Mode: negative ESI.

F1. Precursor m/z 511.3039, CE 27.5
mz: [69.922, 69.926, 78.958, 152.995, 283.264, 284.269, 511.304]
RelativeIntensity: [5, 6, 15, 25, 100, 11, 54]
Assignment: [M-H]- of LPG 18:0, C24H49O9P (rule-based lipid annotation).
Peaks: m/z 511.304 C24H48O9P- (precursor); m/z 283.264 C18H35O2-; m/z 152.995 C3H6O5P-

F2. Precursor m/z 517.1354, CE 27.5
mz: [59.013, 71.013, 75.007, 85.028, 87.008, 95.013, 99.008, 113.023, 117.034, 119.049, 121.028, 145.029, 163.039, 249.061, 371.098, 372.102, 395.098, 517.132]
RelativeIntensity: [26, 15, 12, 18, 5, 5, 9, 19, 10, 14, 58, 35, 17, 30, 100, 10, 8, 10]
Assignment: Composition C25H25O12-; not identified further. Class: Organooxygen compounds.
Peaks: m/z 517.132 C25H25O12- (precursor); m/z 395.098 C18H19O10- (C7H6O2 lost); m/z 371.098 C16H19O10- (C9H6O2 lost); m/z 249.061 C9H13O8-; m/z 163.039 C9H7O3-; m/z 145.029 C9H5O2-

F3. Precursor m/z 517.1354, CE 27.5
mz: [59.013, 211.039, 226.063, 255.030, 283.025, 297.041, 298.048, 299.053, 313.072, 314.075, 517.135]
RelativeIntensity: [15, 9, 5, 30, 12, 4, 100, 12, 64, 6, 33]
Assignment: C25H25O12-; most likely C25H26O12 as [M-H]-. No structure assigned.
Peaks: m/z 517.135 C25H25O12- (precursor); m/z 313.072 C17H13O6-; m/z 298.048 C16H10O6-•; m/z 297.041 C16H9O6-; m/z 211.039 C13H7O3-

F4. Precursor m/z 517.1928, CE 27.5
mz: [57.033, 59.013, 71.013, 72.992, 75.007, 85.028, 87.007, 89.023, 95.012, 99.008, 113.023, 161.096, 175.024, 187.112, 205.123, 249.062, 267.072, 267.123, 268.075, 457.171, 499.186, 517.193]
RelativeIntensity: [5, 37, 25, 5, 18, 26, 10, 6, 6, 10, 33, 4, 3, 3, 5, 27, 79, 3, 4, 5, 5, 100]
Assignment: Best formula C23H25F3N8O3 as [M-H]-; not identified further.
Peaks: m/z 517.193 C23H24F3N8O3- (precursor); m/z 457.171 C21H20F3N8O- (C2H4O2 lost); m/z 267.072 C8H10F3N4O3-; m/z 175.024 C5H2F3N4-; m/z 113.023 C3H3N3O2-•

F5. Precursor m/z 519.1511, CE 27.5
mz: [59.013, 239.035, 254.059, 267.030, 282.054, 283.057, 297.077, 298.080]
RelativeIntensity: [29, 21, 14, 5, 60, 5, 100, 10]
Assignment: Composition C25H27O12-; not identified further.
Peaks: m/z 297.077 C17H13O5-; m/z 282.054 C16H10O5-•; m/z 254.059 C15H10O4-•

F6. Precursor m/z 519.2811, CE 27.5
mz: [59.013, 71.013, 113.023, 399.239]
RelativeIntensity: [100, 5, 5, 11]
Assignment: Not annotated.

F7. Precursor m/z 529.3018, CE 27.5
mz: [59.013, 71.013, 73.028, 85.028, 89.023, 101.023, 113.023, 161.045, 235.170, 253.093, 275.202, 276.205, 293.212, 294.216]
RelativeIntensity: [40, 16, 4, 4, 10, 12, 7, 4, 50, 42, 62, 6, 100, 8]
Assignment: Composition C27H45O10-; not identified further.
Peaks: m/z 293.212 C18H29O3-; m/z 275.202 C18H27O2-; m/z 253.093 C9H17O8-; m/z 235.170 C15H23O2-; m/z 161.045 C6H9O5-

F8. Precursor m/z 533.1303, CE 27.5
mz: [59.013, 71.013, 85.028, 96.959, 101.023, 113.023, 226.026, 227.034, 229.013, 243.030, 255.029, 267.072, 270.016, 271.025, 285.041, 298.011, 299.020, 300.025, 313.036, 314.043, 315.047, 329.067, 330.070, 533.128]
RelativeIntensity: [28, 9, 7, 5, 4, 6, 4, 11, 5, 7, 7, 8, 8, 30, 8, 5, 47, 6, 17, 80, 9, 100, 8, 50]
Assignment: C25H25O13-; most likely C25H26O13 as [M-H]-. No structure assigned.
Peaks: m/z 533.128 C25H25O13- (precursor); m/z 329.067 C17H13O7-; m/z 314.043 C16H10O7-•; m/z 313.036 C16H9O7-; m/z 285.041 C15H9O6-; m/z 267.072 C9H15O9-; m/z 243.030 C13H7O5-; m/z 227.034 C13H7O4-

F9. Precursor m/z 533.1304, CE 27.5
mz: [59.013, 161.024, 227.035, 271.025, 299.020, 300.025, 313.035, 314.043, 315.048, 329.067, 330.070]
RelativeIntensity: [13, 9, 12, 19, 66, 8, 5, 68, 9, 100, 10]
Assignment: C25H25O13-; most likely C25H26O13 as [M-H]-. No structure assigned.
Peaks: m/z 329.067 C17H13O7-; m/z 314.043 C16H10O7-•; m/z 313.035 C16H9O7-; m/z 227.035 C13H7O4-; m/z 161.024 C9H5O3-

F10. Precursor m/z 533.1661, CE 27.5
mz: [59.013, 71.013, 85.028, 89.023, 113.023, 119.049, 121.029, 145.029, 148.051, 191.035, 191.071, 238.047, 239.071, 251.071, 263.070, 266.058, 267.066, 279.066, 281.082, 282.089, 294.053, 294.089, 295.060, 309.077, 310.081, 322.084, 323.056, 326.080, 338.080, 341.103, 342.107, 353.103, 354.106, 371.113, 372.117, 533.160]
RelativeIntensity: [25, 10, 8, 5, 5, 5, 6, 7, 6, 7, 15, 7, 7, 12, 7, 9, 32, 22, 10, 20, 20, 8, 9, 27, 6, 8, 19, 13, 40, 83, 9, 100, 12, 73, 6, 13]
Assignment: C26H29O12-; most likely C26H30O12 as [M-H]-. No structure assigned. Class: 2-arylbenzofuran flavonoids.
Peaks: m/z 371.113 C20H19O7- (C6H10O5 lost); m/z 353.103 C20H17O6- (C6H12O6 lost); m/z 341.103 C19H17O6- (C7H12O6 lost); m/z 338.080 C19H14O6-•; m/z 326.080 C18H14O6-•; m/z 323.056 C18H11O6-; m/z 309.077 C18H13O5-; m/z 294.053 C17H10O5-•; m/z 282.089 C17H14O4-•; m/z 281.082 C17H13O4-; m/z 279.066 C17H11O4-; m/z 267.066 C16H11O4-; m/z 251.071 C16H11O3-; m/z 239.071 C15H11O3-; m/z 191.071 C11H11O3-; m/z 191.035 C10H7O4-; m/z 145.029 C9H5O2-; m/z 121.029 C7H5O2-
Candidates for C26H30O12 [M-H]-, with the chance of each: COc1cc(C2Oc3c(OC)cc(C=CC(=O)OC4OC(CO)C(O)C(O)C4O)cc3C2CO)ccc1O (in silico) 12%; Aegineoside, COc1cc(C2Oc3c(OC)cc(C=CC(=O)O)cc3C2CO)ccc1OC1OC(CO)C(O)C(O)C1O 5%; none of these 83%

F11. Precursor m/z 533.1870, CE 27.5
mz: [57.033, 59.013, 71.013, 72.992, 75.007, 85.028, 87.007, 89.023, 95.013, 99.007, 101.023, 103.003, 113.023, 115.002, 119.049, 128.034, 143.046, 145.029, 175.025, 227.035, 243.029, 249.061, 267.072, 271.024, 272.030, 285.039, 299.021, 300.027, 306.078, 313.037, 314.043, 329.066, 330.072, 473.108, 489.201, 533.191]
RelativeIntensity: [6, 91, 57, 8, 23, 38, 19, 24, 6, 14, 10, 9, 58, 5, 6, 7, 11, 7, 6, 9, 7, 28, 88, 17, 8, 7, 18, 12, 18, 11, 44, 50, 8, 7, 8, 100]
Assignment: No annotation.

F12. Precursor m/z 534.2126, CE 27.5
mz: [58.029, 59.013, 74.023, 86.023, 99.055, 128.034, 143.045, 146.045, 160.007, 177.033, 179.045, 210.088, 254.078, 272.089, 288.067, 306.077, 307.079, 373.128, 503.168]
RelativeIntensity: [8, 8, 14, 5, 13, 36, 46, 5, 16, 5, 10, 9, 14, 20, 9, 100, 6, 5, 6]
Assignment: C22H36N3O10S-; most likely C22H37N3O10S as [M-H]-. No structure assigned.
Peaks: m/z 373.128 C12H25N2O9S- (C10H11NO lost); m/z 306.077 C10H16N3O6S-; m/z 272.089 C10H14N3O6-; m/z 254.078 C10H12N3O5-; m/z 210.088 C9H12N3O3-; m/z 179.045 C8H7N2O3-; m/z 160.007 C5H6NO3S-; m/z 146.045 C5H8NO4-; m/z 143.045 C5H7N2O3-

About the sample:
Species named by the depositors: Sesbania cannabina
Instrument: Q Exactive
Dataset: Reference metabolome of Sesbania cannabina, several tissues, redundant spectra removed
